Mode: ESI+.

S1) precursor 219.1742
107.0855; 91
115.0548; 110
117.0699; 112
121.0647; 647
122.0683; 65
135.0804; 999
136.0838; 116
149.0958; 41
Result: Fragment formulas: 135.0804 C9H11O+, 121.0647 C8H9O+. Composition C15H23O+; not identified further. Retention 6.1 min.
Candidates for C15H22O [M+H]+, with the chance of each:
  Xanthorrhizol, CC(C)=CCCC(C)c1ccc(C)c(O)c1 10%
  8-Hydroxycalamenene, Cc1cc(O)c2c(c1)C(C(C)C)CCC2C 4%
  something else 86%

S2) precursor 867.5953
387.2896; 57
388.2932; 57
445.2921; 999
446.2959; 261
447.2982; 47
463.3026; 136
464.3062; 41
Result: Fragment formulas: 463.3026 C25H44NaO6+, 445.2921 C25H42NaO5+, 387.2896 C25H39O3+. Composition C50H84NaO10+; not identified further. Class: Steroids and steroid derivatives. Retention 5.6 min.

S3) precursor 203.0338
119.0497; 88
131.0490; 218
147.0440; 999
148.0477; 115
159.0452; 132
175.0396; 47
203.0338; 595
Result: Peaks explained: 175.0396 C10H7O3+, 147.0440 C9H7O2+, 131.0490 C9H7O+, 119.0497 C8H7O+. Composition C11H7O4+; not identified further. Class: Coumarins and derivatives. Retention 6.8 min.

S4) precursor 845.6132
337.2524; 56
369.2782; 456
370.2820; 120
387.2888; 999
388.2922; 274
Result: Main product ions: 387.2888 C25H39O3+, 369.2782 C25H37O2+, 337.2524 C24H33O+. Composition C50H85O10+; not identified further. Class: Steroids and steroid derivatives. Retention 5.6 min.
Candidates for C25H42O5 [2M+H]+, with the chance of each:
  Cholic Acid, Methyl Ester, COC(=O)CCC(C)C1CCC2C3C(O)CC4CC(O)CCC4(C)C3CC(O)C12C 30%
  COC(=O)CCC(C)C1CC(O)C2C3C(O)CC4CC(O)CCC4(C)C3CCC12C 4%
  COC(=O)CCC(C)C1CCC2C3CCC4(O)CC(O)CCC4(C)C3CC(O)C12C 3%
  something else 63%

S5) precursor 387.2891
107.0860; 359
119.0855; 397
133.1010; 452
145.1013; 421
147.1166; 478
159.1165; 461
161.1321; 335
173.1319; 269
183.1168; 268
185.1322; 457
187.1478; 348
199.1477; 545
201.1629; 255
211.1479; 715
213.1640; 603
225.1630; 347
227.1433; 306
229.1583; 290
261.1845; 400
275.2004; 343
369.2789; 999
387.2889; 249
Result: Main product ions: 369.2789 C25H37O2+, 213.1640 C16H21+, 211.1479 C16H19+, 199.1477 C15H19+, 159.1165 C12H15+, 147.1166 C11H15+. Composition C25H39O3+; not identified further. Class: Steroids and steroid derivatives. Possibly formed in the source. Possibly an in-source product of S4. Retention 5.6 min.

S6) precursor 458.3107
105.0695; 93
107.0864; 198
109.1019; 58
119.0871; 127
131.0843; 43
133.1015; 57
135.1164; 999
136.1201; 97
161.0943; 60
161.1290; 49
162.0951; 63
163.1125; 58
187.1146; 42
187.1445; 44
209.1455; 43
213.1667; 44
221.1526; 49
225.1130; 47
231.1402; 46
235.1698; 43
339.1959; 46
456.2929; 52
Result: Fragment formulas: 163.1125 C11H15O+, 135.1164 C10H15+, 133.1015 C10H13+, 109.1019 C8H13+, 107.0864 C8H11+, 105.0695 C8H9+. Composition C24H44NO7+; not identified further. Retention 6.4 min.

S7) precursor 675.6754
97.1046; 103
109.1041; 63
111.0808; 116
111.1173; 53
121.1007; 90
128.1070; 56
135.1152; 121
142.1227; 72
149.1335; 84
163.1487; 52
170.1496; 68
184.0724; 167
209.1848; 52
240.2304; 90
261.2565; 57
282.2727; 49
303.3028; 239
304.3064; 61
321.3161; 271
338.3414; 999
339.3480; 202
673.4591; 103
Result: Fragments: 338.3414 C22H44NO+, 321.3161 C22H41O+, 111.0808 C7H11O+. Composition C44H87N2O2+; not identified further. Class: Fatty Acyls. Retention 8.3 min.

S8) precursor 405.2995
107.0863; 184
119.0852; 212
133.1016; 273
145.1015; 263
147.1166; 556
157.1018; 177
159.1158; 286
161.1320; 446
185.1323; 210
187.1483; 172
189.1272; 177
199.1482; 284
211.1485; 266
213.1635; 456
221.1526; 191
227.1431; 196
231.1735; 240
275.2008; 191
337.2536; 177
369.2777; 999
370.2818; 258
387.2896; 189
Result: Fragments: 369.2777 C25H37O2+, 213.1635 C16H21+, 199.1482 C15H19+, 161.1320 C12H17+, 159.1158 C12H15+, 147.1166 C11H15+. Composition C25H41O4+; not identified further. Class: Steroids and steroid derivatives. Retention 5.6 min.

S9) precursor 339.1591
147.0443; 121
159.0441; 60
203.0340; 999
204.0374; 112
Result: Assigned ions: 203.0340 C11H7O4+, 159.0441 C10H7O2+, 147.0443 C9H7O2+. Composition C21H23O4+; not identified further. Retention 6.8 min.

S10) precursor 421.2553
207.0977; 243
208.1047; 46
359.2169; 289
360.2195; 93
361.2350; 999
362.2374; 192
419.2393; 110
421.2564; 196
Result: Likely formula C22H38O6 ([M+Na]+, ion C22H38NaO6+). Class: Prenol lipids. Retention 5.7 min.

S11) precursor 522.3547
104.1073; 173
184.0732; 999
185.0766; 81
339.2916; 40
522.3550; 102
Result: Fragment formulas: 184.0732 C5H15NO4P+, 104.1073 C5H14NO+. Lipid: LPC 18:1 (C26H52NO7P, [M+H]+). Double-bond position and branching are not determined. Retention 6.0 min.

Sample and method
Study organism: Chordata
Instrument: maXis
Sample: animal group: amphibian; material: feces (bile acid extract); extract: methanol (100%); health: no disease reported; method: C18 reverse phase, ESI positive, maXis Impact HD
Title: TEST Bile Acids
Keywords: Bile Acids
